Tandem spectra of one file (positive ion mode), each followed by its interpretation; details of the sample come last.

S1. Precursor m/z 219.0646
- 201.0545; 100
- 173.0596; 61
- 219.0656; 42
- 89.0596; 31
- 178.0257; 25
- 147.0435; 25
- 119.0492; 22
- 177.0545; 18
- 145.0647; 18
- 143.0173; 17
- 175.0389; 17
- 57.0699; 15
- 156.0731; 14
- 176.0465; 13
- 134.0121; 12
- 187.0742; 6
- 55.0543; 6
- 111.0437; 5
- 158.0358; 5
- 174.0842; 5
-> Ion formula C12H11O4+; adduct and structure open. Confidence 1.00. Retention 517 s.
Peak formulas, by exact mass: 219.0656 = C12H11O4+ (precursor); 201.0545 = C12H9O3+; 178.0257 = C9H6O4+•; 177.0545 = C10H9O3+; 176.0465 = C10H8O3+•; 175.0389 = C10H7O3+; 173.0596 = C11H9O2+; 147.0435 = C9H7O2+; 145.0647 = C10H9O+; 119.0492 = C8H7O+; 111.0437 = C6H7O2+; 55.0543 = C4H7+

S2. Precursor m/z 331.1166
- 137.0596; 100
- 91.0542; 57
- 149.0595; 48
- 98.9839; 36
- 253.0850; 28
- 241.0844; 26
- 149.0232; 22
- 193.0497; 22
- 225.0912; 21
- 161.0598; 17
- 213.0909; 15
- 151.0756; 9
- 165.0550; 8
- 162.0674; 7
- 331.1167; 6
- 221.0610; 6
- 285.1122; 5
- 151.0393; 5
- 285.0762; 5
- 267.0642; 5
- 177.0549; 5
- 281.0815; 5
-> Ion formula C18H19O6+; adduct and structure open. Confidence 1.00. Retention 517 s.
Peak formulas, by exact mass: 331.1167 = C18H19O6+ (precursor); 285.1122 = C17H17O4+; 285.0762 = C16H13O5+; 281.0815 = C17H13O4+; 267.0642 = C16H11O4+; 253.0850 = C16H13O3+; 241.0844 = C15H13O3+; 225.0912 = C15H13O2+; 213.0909 = C14H13O2+; 193.0497 = C10H9O4+; 177.0549 = C10H9O3+; 165.0550 = C9H9O3+; 161.0598 = C10H9O2+; 151.0756 = C9H11O2+; 151.0393 = C8H7O3+; 149.0595 = C9H9O2+; 149.0232 = C8H5O3+; 137.0596 = C8H9O2+; 91.0542 = C7H7+

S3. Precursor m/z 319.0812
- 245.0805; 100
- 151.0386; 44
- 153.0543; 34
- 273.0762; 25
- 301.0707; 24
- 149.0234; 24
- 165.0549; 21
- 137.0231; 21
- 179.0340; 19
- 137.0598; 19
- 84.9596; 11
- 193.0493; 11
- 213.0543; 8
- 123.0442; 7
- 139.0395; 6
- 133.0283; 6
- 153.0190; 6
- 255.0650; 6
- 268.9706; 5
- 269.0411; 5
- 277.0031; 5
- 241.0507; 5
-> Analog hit: Dihydrorobinetin | O=C1c2ccc(O)cc2OC(c2cc(O)c(O)c(O)c2)C1O | [M+H]+ | delta +14.0157 | +CH2. (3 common, 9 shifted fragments) Formula C16H14O7, [M+H]+. The link is tentative. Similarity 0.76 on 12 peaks. Retention 519 s.
Peak formulas, by exact mass: 301.0707 = C16H13O6+; 273.0762 = C15H13O5+; 255.0650 = C15H11O4+; 245.0805 = C14H13O4+; 241.0507 = C14H9O4+; 213.0543 = C13H9O3+; 193.0493 = C10H9O4+; 179.0340 = C9H7O4+; 165.0549 = C9H9O3+; 153.0543 = C8H9O3+; 151.0386 = C8H7O3+; 149.0234 = C8H5O3+; 139.0395 = C7H7O3+; 137.0598 = C8H9O2+; 137.0231 = C7H5O3+; 123.0442 = C7H7O2+

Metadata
Organisms in the study include: Aspergillaceae sp., Meruliaceae sp.
Mass spectrometer: Q Exactive Plus
Material: unwetted wood shavings
Extract: 50/50 methanol/water
Title: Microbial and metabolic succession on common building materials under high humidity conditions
